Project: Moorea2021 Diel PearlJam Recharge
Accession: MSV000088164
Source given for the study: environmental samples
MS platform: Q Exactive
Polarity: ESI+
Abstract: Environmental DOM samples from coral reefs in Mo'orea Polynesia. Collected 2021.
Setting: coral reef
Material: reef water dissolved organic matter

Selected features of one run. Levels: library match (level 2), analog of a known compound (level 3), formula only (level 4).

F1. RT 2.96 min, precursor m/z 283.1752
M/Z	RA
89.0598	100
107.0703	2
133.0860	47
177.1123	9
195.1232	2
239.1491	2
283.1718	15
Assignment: Neutral formula C12H26O7 ([M+H]+); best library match Hexaethylene glycol, SMILES OCCOCCOCCOCCOCCOCCO. Compound class: Organooxygen compounds.
Peak assignments: 89.0598 C4H9O2+ (*CCOCCO); 133.0860 C6H13O3+ (*CCOCCOCCO); 177.1123 C8H17O4+ (*CCOCCOCCOCCO); 195.1232 C8H19O5+ (*OCCOCCOCCOCCO); 239.1491 C10H23O6+ (loss of C2H4O)

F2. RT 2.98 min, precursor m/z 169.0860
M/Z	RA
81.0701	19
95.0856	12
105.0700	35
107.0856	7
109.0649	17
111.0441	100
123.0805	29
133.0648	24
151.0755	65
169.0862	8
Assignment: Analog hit: Terrein | CC=CC1=CC(=O)C(O)C1O | [M+H]+ | delta +14.0157 | +CH2. Likely C9H12O3, observed as [M+H]+. Treat the relationship as a lead only.
Peak assignments: 81.0701 C6H9+ (loss of C3H4O3); 95.0856 C7H11+ (loss of C2H2O3); 105.0700 C8H9+ (loss of CH2O2 + H2O); 107.0856 C8H11+ (loss of CH2O3); 109.0649 C7H9O+ (loss of C2H4O2); 111.0441 C6H7O2+ (loss of C3H6O); 123.0805 C8H11O+ (loss of CH2O2); 133.0648 C9H9O+ (loss of 2 H2O); 151.0755 C9H11O2+ (loss of H2O); 169.0862 C9H13O3+ (precursor)

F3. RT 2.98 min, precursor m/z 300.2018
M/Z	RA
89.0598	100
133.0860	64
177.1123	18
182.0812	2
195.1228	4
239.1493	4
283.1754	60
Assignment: [M+NH4]+ of C12H26O7: Hexaethylene glycol, OCCOCCOCCOCCOCCOCCO. Likely class: Organooxygen compounds. (p = 0.95).
Peak assignments: 89.0598 C4H9O2+ (*CCOCCO); 133.0860 C6H13O3+ (*CCOCCOCCO); 283.1754 C12H27O7+ (loss of NH3)
Possible structures for C12H26O7 [M+NH4]+ (probability): Hexaethylene glycol, OCCOCCOCCOCCOCCOCCO 95%; not listed 5%

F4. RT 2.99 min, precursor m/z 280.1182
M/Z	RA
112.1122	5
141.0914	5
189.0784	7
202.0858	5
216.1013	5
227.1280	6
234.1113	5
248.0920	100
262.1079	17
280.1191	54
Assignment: Ion formula C14H18NO5+; adduct and structure open. (p = 1.00).
Peak assignments: 112.1122 C7H14N+; 141.0914 C8H13O2+; 202.0858 C12H12NO2+ (loss of C2H6O3); 216.1013 C13H14NO2+ (loss of CH2O2 + H2O); 248.0920 C13H14NO4+ (loss of CH4O); 262.1079 C14H16NO4+ (loss of H2O); 280.1191 C14H18NO5+ (precursor)

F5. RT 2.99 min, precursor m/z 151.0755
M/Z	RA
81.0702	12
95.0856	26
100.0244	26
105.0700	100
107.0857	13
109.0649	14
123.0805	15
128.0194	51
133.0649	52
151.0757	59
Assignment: Ion formula C9H11O2+; adduct and structure open. (p = 1.00).
Peak assignments: 81.0702 C6H9+ (loss of C3H2O2); 95.0856 C7H11+ (loss of C2O2); 105.0700 C8H9+ (loss of CH2O2); 107.0857 C8H11+ (loss of CO2); 109.0649 C7H9O+ (loss of C2H2O); 123.0805 C8H11O+ (loss of CO); 133.0649 C9H9O+ (loss of H2O); 151.0757 C9H11O2+ (precursor)

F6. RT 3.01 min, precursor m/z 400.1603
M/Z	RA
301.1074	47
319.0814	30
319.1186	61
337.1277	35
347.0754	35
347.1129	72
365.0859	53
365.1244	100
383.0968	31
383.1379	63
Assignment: C18H26NO9+; most likely C18H22O9 as [M+NH4]+. No structure assigned. (p = 0.99).
Peak assignments: 301.1074 C17H17O5+ (loss of CH9NO4); 319.0814 C16H15O7+ (loss of C2H11NO2); 319.1186 C17H19O6+ (loss of CH7NO3); 337.1277 C17H21O7+ (loss of CH5NO2); 347.1129 C18H19O7+ (loss of 2 H2O + NH3); 365.1244 C18H21O8+ (loss of H2O + NH3)

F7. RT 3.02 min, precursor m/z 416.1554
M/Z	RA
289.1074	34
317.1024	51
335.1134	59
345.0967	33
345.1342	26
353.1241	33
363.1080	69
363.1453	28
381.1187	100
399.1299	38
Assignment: C18H26NO10+; most likely C18H22O10 as [M+NH4]+. No structure assigned. (p = 0.96).
Peak assignments: 289.1074 C16H17O5+; 317.1024 C17H17O6+ (loss of CH9NO4); 335.1134 C17H19O7+ (loss of CH7NO3); 345.0967 C18H17O7+ (loss of H9NO3); 353.1241 C17H21O8+ (loss of CH5NO2); 363.1080 C18H19O8+ (loss of 2 H2O + NH3); 381.1187 C18H21O9+ (loss of H2O + NH3); 399.1299 C18H23O10+ (loss of NH3)

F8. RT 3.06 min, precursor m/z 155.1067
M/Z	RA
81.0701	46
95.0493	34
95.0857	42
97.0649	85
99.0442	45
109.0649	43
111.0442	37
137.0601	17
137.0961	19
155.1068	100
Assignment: C9H15O2+; most likely C9H14O2 as [M+H]+. No structure assigned. (p = 0.84).
Peak assignments: 81.0701 C6H9+ (loss of C3H6O2); 95.0493 C6H7O+ (loss of C3H8O); 95.0857 C7H11+ (loss of C2H4O2); 97.0649 C6H9O+ (loss of C3H6O); 99.0442 C5H7O2+ (loss of C4H8); 109.0649 C7H9O+ (loss of C2H6O); 111.0442 C6H7O2+ (loss of C3H8); 137.0961 C9H13O+ (loss of H2O); 155.1068 C9H15O2+ (precursor)

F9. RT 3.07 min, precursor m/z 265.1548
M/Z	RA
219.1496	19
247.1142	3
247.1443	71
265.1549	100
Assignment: C14H21N2O3+; most likely C14H20N2O3 as [M+H]+. No structure assigned. (p = 0.95).
Peak assignments: 219.1496 C13H19N2O+ (loss of CH2O2); 247.1443 C14H19N2O2+ (loss of H2O); 265.1549 C14H21N2O3+ (precursor)

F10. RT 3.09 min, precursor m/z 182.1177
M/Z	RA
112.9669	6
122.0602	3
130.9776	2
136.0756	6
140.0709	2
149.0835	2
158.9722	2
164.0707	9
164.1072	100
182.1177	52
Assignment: C10H16NO2+; most likely C10H15NO2 as [M+H]+. No structure assigned. (p = 0.97).
Peak assignments: 136.0756 C8H10NO+ (loss of C2H6O); 164.1072 C10H14NO+ (loss of H2O); 182.1177 C10H16NO2+ (precursor)

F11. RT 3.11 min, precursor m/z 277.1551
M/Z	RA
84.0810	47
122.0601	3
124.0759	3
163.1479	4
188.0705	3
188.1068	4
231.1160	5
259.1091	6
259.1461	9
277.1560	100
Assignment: Tentative composition C15H21N2O3+. (p = 0.88).
Peak assignments: 84.0810 C5H10N+; 122.0601 C7H8NO+; 124.0759 C7H10NO+; 163.1479 C12H19+; 188.0705 C11H10NO2+ (loss of C4H11NO); 188.1068 C12H14NO+ (loss of C3H7NO2); 277.1560 C15H21N2O3+ (precursor)

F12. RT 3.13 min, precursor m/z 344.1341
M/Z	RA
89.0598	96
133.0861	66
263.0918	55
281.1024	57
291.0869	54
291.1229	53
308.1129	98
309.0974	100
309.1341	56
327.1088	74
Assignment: Ion formula C15H22NO8+; adduct and structure open. (p = 1.00).
Peak assignments: 89.0598 C4H9O2+; 133.0861 C6H13O3+; 263.0918 C14H15O5+ (loss of CH7NO3); 281.1024 C14H17O6+ (loss of CH5NO2); 291.0869 C15H15O6+ (loss of 2 H2O + NH3); 308.1129 C15H18NO6+ (loss of 2 H2O); 309.0974 C15H17O7+ (loss of H2O + NH3); 327.1088 C15H19O8+ (loss of NH3)

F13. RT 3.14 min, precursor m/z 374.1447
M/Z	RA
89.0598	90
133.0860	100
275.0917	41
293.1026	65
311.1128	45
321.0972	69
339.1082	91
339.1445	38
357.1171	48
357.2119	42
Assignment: C16H24NO9+; most likely C16H20O9 as [M+NH4]+. No structure assigned. (p = 0.97).
Peak assignments: 89.0598 C4H9O2+; 133.0860 C6H13O3+; 275.0917 C15H15O5+ (loss of CH9NO4); 293.1026 C15H17O6+ (loss of CH7NO3); 311.1128 C15H19O7+ (loss of CH5NO2); 321.0972 C16H17O7+ (loss of 2 H2O + NH3); 339.1082 C16H19O8+ (loss of H2O + NH3)

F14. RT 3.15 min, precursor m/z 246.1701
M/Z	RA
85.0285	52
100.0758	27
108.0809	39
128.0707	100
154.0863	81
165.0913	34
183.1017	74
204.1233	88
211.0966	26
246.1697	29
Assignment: Ion formula C12H24NO4+; adduct and structure open. (p = 0.97).
Peak assignments: 85.0285 C4H5O2+; 165.0913 C10H13O2+ (loss of C2H11NO2); 183.1017 C10H15O3+ (loss of C2H9NO); 204.1233 C9H18NO4+ (loss of C3H6); 246.1697 C12H24NO4+ (precursor)

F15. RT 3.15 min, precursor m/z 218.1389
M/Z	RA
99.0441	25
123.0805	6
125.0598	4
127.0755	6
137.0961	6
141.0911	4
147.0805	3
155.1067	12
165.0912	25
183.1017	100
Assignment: Ion formula C10H20NO4+; adduct and structure open. (p = 1.00).
Peak assignments: 99.0441 C5H7O2+; 123.0805 C8H11O+ (loss of C2H9NO3); 127.0755 C7H11O2+ (loss of C3H9NO2); 137.0961 C9H13O+ (loss of CH7NO3); 141.0911 C8H13O2+ (loss of C2H7NO2); 155.1067 C9H15O2+ (loss of CH5NO2); 165.0912 C10H13O2+ (loss of 2 H2O + NH3); 183.1017 C10H15O3+ (loss of H2O + NH3)

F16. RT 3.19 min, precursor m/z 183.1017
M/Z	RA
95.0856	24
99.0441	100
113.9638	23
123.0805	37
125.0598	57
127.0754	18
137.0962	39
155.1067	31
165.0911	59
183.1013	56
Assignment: Ion formula C10H15O3+; adduct and structure open. (p = 1.00).
Peak assignments: 95.0856 C7H11+ (loss of C3H4O3); 99.0441 C5H7O2+ (loss of C5H8O); 123.0805 C8H11O+ (loss of C2H4O2); 125.0598 C7H9O2+ (loss of C3H6O); 127.0754 C7H11O2+ (loss of C3H4O); 137.0962 C9H13O+ (loss of CH2O2); 155.1067 C9H15O2+ (loss of CO); 165.0911 C10H13O2+ (loss of H2O); 183.1013 C10H15O3+ (precursor)

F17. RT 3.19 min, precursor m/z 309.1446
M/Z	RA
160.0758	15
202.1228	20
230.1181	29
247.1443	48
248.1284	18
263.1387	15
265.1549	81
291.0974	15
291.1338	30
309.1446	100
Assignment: Ion formula C15H21N2O5+; adduct and structure open. (p = 1.00).
Peak assignments: 160.0758 C10H10NO+; 202.1228 C13H16NO+; 230.1181 C14H16NO2+ (loss of CH5NO3); 247.1443 C14H19N2O2+ (loss of CH2O3); 248.1284 C14H18NO3+ (loss of CH3NO2); 263.1387 C14H19N2O3+ (loss of CH2O2); 265.1549 C14H21N2O3+ (loss of CO2); 291.1338 C15H19N2O4+ (loss of H2O); 309.1446 C15H21N2O5+ (precursor)

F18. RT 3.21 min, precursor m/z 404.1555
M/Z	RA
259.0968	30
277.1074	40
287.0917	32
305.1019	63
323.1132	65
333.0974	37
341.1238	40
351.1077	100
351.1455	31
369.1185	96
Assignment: C17H26NO10+; most likely C17H22O10 as [M+NH4]+. No structure assigned. (p = 0.98).
Peak assignments: 259.0968 C15H15O4+; 277.1074 C15H17O5+; 287.0917 C16H15O5+; 305.1019 C16H17O6+ (loss of CH9NO4); 323.1132 C16H19O7+ (loss of CH7NO3); 333.0974 C17H17O7+ (loss of H9NO3); 341.1238 C16H21O8+ (loss of CH5NO2); 351.1077 C17H19O8+ (loss of 2 H2O + NH3); 369.1185 C17H21O9+ (loss of H2O + NH3)

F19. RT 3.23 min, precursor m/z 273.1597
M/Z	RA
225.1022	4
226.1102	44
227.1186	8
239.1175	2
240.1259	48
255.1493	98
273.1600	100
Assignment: C16H21N2O2+; most likely C16H20N2O2 as [M+H]+. No structure assigned. (p = 0.96).
Peak assignments: 226.1102 C14H14N2O+•; 227.1186 C14H15N2O+ (loss of C2H6O); 240.1259 C15H16N2O+•; 255.1493 C16H19N2O+ (loss of H2O); 273.1600 C16H21N2O2+ (precursor)

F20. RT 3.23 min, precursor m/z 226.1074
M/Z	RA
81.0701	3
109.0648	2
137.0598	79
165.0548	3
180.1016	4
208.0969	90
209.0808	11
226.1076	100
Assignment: Ion formula C11H16NO4+; adduct and structure open. (p = 1.00).
Peak assignments: 137.0598 C8H9O2+ (loss of C3H7NO2); 180.1016 C10H14NO2+ (loss of CH2O2); 208.0969 C11H14NO3+ (loss of H2O); 209.0808 C11H13O4+ (loss of NH3); 226.1076 C11H16NO4+ (precursor)

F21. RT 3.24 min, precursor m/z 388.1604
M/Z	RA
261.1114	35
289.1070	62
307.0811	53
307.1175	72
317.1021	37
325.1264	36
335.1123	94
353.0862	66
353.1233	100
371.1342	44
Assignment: C17H26NO9+; most likely C17H22O9 as [M+NH4]+. No structure assigned. (p = 0.99).
Peak assignments: 261.1114 C15H17O4+; 289.1070 C16H17O5+ (loss of CH9NO4); 307.0811 C15H15O7+ (loss of C2H11NO2); 307.1175 C16H19O6+ (loss of CH7NO3); 317.1021 C17H17O6+ (loss of H9NO3); 335.1123 C17H19O7+ (loss of 2 H2O + NH3); 353.1233 C17H21O8+ (loss of H2O + NH3); 371.1342 C17H23O9+ (loss of NH3)

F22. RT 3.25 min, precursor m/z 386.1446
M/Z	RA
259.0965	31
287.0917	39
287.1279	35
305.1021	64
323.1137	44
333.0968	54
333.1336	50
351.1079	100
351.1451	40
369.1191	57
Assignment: Ion formula C17H24NO9+; adduct and structure open. (p = 1.00).
Peak assignments: 259.0965 C15H15O4+; 287.0917 C16H15O5+ (loss of CH9NO4); 305.1021 C16H17O6+ (loss of CH7NO3); 323.1137 C16H19O7+ (loss of CH5NO2); 333.0968 C17H17O7+ (loss of 2 H2O + NH3); 351.1079 C17H19O8+ (loss of H2O + NH3); 369.1191 C17H21O9+ (loss of NH3)

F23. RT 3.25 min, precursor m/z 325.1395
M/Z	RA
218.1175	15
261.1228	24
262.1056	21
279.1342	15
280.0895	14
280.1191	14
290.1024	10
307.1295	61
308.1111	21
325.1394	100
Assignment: Ion formula C15H21N2O6+; adduct and structure open. (p = 1.00).
Peak assignments: 218.1175 C13H16NO2+; 261.1228 C14H17N2O3+ (loss of CH2O2 + H2O); 279.1342 C14H19N2O4+ (loss of CH2O2); 280.1191 C14H18NO5+ (loss of CH3NO); 290.1024 C15H16NO5+ (loss of H2O + NH3); 307.1295 C15H19N2O5+ (loss of H2O); 325.1394 C15H21N2O6+ (precursor)

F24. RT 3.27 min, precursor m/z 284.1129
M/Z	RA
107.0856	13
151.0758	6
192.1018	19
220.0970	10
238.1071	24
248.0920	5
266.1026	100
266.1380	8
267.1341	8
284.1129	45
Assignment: C13H18NO6+; most likely C13H17NO6 as [M+H]+. No structure assigned. (p = 0.93).
Peak assignments: 107.0856 C8H11+; 151.0758 C9H11O2+; 192.1018 C11H14NO2+ (loss of C2H4O4); 220.0970 C12H14NO3+ (loss of CH2O2 + H2O); 238.1071 C12H16NO4+ (loss of CH2O2); 248.0920 C13H14NO4+ (loss of 2 H2O); 266.1026 C13H16NO5+ (loss of H2O); 284.1129 C13H18NO6+ (precursor)

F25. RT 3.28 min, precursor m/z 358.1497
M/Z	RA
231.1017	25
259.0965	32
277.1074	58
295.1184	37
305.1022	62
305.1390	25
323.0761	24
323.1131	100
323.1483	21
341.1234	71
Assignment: Ion formula C16H24NO8+; adduct and structure open. (p = 1.00).
Peak assignments: 231.1017 C14H15O3+; 259.0965 C15H15O4+ (loss of CH9NO4); 277.1074 C15H17O5+ (loss of CH7NO3); 295.1184 C15H19O6+ (loss of CH5NO2); 305.1022 C16H17O6+ (loss of 2 H2O + NH3); 323.1131 C16H19O7+ (loss of H2O + NH3); 341.1234 C16H21O8+ (loss of NH3)

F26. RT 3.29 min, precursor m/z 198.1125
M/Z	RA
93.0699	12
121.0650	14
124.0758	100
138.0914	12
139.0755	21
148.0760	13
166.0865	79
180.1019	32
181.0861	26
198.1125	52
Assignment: Ion formula C10H16NO3+; adduct and structure open. (p = 1.00).
Peak assignments: 93.0699 C7H9+; 121.0650 C8H9O+ (loss of C2H7NO2); 124.0758 C7H10NO+ (loss of C3H6O2); 138.0914 C8H12NO+ (loss of C2H4O2); 139.0755 C8H11O2+ (loss of C2H5NO); 148.0760 C9H10NO+ (loss of CH6O2); 166.0865 C9H12NO2+ (loss of CH4O); 180.1019 C10H14NO2+ (loss of H2O); 181.0861 C10H13O3+ (loss of NH3); 198.1125 C10H16NO3+ (precursor)

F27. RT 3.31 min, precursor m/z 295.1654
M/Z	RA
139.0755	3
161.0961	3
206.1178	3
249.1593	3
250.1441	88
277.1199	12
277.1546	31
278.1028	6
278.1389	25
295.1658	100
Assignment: Ion formula C15H23N2O4+; adduct and structure open. (p = 0.99).
Peak assignments: 250.1441 C14H20NO3+ (loss of CH3NO); 277.1546 C15H21N2O3+ (loss of H2O); 278.1389 C15H20NO4+ (loss of NH3); 295.1658 C15H23N2O4+ (precursor)

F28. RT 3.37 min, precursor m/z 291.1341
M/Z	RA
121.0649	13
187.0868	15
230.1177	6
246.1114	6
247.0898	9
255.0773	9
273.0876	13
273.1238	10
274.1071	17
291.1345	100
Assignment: Ion formula C15H19N2O4+; adduct and structure open. (p = 0.99).
Peak assignments: 121.0649 C8H9O+; 187.0868 C11H11N2O+; 230.1177 C14H16NO2+ (loss of CH3NO2); 273.1238 C15H17N2O3+ (loss of H2O); 274.1071 C15H16NO4+ (loss of NH3); 291.1345 C15H19N2O4+ (precursor)

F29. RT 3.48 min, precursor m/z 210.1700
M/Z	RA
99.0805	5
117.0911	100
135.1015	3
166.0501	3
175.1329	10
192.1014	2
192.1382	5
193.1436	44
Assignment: C9H24NO4+; most likely C9H20O4 as [M+NH4]+. No structure assigned. Likely class: Organooxygen compounds. (p = 0.99).
Peak assignments: 99.0805 C6H11O+; 117.0911 C6H13O2+ (loss of C3H11NO2); 175.1329 C9H19O3+ (loss of H2O + NH3); 193.1436 C9H21O4+ (loss of NH3)
Possible structures for C9H20O4 [M+NH4]+ (probability): 1-[2-(2-hydroxypropoxy)propoxy]propan-2-ol, CC(O)COCC(C)OCC(C)O 12%; 3-[3-(3-hydroxypropoxy)propoxy]propan-1-ol, OCCCOCCCOCCCO 8%; not listed 80%

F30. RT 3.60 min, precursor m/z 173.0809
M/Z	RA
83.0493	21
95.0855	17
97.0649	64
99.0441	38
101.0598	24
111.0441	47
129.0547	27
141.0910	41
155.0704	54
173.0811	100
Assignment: Ion formula C8H13O4+; adduct and structure open. May be an in-source fragment. (p = 1.00).
Peak assignments: 83.0493 C5H7O+ (loss of C3H6O3); 95.0855 C7H11+ (loss of CH2O4); 97.0649 C6H9O+ (loss of C2H4O3); 99.0441 C5H7O2+ (loss of C3H6O2); 101.0598 C5H9O2+ (loss of C3H4O2); 111.0441 C6H7O2+ (loss of C2H6O2); 129.0547 C6H9O3+ (loss of C2H4O); 155.0704 C8H11O3+ (loss of H2O); 173.0811 C8H13O4+ (precursor)

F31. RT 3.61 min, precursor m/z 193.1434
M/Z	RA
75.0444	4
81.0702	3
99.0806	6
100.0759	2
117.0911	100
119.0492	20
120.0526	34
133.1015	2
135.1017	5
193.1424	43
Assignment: C9H21O4+; most likely C9H20O4 as [M+H]+. No structure assigned. Likely class: Organooxygen compounds. (p = 0.97).
Peak assignments: 99.0806 C6H11O+ (loss of C3H10O3); 117.0911 C6H13O2+ (loss of C3H8O2); 135.1017 C6H15O3+ (loss of C3H6O); 193.1424 C9H21O4+ (precursor)
Possible structures for C9H20O4 [M+H]+ (probability): 3-[3-(3-hydroxypropoxy)propoxy]propan-1-ol, OCCCOCCCOCCCO 6%; 1-[2-(2-hydroxypropoxy)propoxy]propan-2-ol, CC(O)COCC(C)OCC(C)O 6%; 2-[2-(2-hydroxypropoxy)propoxy]propan-1-ol, CC(O)COC(C)COC(C)CO 4%; 2-[1-(2-hydroxypropoxy)propan-2-yloxy]propan-1-ol, CC(O)COCC(C)OC(C)CO 4%; not listed 80%

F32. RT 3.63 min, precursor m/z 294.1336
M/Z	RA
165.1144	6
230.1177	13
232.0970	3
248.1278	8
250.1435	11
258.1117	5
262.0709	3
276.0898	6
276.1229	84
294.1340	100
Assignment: C15H20NO5+; most likely C15H19NO5 as [M+H]+. No structure assigned. (p = 0.89).
Peak assignments: 230.1177 C14H16NO2+ (loss of CH2O2 + H2O); 248.1278 C14H18NO3+ (loss of CH2O2); 250.1435 C14H20NO3+ (loss of CO2); 276.1229 C15H18NO4+ (loss of H2O); 294.1340 C15H20NO5+ (precursor)

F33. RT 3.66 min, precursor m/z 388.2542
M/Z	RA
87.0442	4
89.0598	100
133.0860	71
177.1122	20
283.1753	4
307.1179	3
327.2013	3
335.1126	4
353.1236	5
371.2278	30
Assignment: [M+NH4]+ of C16H34O9: Octaethylene glycol, OCCOCCOCCOCCOCCOCCOCCOCCO. Likely class: Organooxygen compounds. (p = 0.90).
Peak assignments: 89.0598 C4H9O2+ (*CCOCCO); 133.0860 C6H13O3+ (*CCOCCOCCO); 177.1122 C8H17O4+ (*CCOCCOCCOCCO); 371.2278 C16H35O9+ (loss of NH3)
Possible structures for C16H34O9 [M+NH4]+ (probability): Octaethylene glycol, OCCOCCOCCOCCOCCOCCOCCOCCO 90%; not listed 10%

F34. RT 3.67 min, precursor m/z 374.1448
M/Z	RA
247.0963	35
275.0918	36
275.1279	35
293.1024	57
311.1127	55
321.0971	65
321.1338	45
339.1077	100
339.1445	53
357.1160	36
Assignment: C16H24NO9+; most likely C16H20O9 as [M+NH4]+. No structure assigned. (p = 0.99).
Peak assignments: 247.0963 C14H15O4+; 275.0918 C15H15O5+ (loss of CH9NO4); 293.1024 C15H17O6+ (loss of CH7NO3); 311.1127 C15H19O7+ (loss of CH5NO2); 321.0971 C16H17O7+ (loss of 2 H2O + NH3); 339.1077 C16H19O8+ (loss of H2O + NH3)

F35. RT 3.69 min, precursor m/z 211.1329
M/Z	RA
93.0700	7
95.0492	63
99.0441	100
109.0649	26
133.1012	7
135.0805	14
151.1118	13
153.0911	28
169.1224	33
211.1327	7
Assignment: Ion formula C12H19O3+; adduct and structure open. (p = 1.00).
Peak assignments: 93.0700 C7H9+; 95.0492 C6H7O+; 99.0441 C5H7O2+; 109.0649 C7H9O+; 133.1012 C10H13+ (loss of C2H6O3); 135.0805 C9H11O+ (loss of C3H8O2); 151.1118 C10H15O+ (loss of C2H4O2); 153.0911 C9H13O2+ (loss of C3H6O); 169.1224 C10H17O2+ (loss of C2H2O); 211.1327 C12H19O3+ (precursor)

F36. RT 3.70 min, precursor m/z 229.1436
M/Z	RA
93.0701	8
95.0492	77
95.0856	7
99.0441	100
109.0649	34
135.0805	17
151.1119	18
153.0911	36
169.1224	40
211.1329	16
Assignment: C12H21O4+; most likely C12H20O4 as [M+H]+. No structure assigned. (p = 0.97).
Peak assignments: 93.0701 C7H9+; 95.0492 C6H7O+; 95.0856 C7H11+; 99.0441 C5H7O2+; 109.0649 C7H9O+; 135.0805 C9H11O+ (loss of C3H10O3); 151.1119 C10H15O+ (loss of C2H6O3); 153.0911 C9H13O2+ (loss of C3H8O2); 169.1224 C10H17O2+ (loss of C2H4O2); 211.1329 C12H19O3+ (loss of H2O)

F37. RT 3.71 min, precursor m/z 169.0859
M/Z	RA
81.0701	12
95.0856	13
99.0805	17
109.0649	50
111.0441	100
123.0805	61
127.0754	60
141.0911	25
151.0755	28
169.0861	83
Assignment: Ion formula C9H13O3+; adduct and structure open. (p = 1.00).
Peak assignments: 81.0701 C6H9+ (loss of C3H4O3); 95.0856 C7H11+ (loss of C2H2O3); 99.0805 C6H11O+ (loss of C3H2O2); 109.0649 C7H9O+ (loss of C2H4O2); 111.0441 C6H7O2+ (loss of C3H6O); 123.0805 C8H11O+ (loss of CH2O2); 127.0754 C7H11O2+ (loss of C2H2O); 141.0911 C8H13O2+ (loss of CO); 151.0755 C9H11O2+ (loss of H2O); 169.0861 C9H13O3+ (precursor)
Possible structures for C9H12O3 [M+H]+ (probability): 3-methyl-2-(3-oxobutyl)-2H-furan-5-one, CC(=O)CCC1OC(=O)C=C1C 18%; Epoxyoxophorone, CC1(C)CC(=O)C2OC2(C)C1=O 4%; 2-(3-oxobutyl)cyclopentane-1,3-dione, CC(=O)CCC1C(=O)CCC1=O 3%; CC(=O)CCC1=C(C)COC1=O (in silico) 3%; not listed 72%

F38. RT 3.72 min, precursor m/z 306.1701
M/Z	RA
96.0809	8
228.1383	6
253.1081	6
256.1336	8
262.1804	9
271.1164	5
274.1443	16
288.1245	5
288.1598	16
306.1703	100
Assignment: C17H24NO4+; most likely C17H23NO4 as [M+H]+. No structure assigned. (p = 0.87).
Peak assignments: 96.0809 C6H10N+; 228.1383 C15H18NO+ (loss of C2H6O3); 256.1336 C16H18NO2+ (loss of CH6O2); 262.1804 C16H24NO2+ (loss of CO2); 274.1443 C16H20NO3+ (loss of CH4O); 288.1598 C17H22NO3+ (loss of H2O); 306.1703 C17H24NO4+ (precursor)
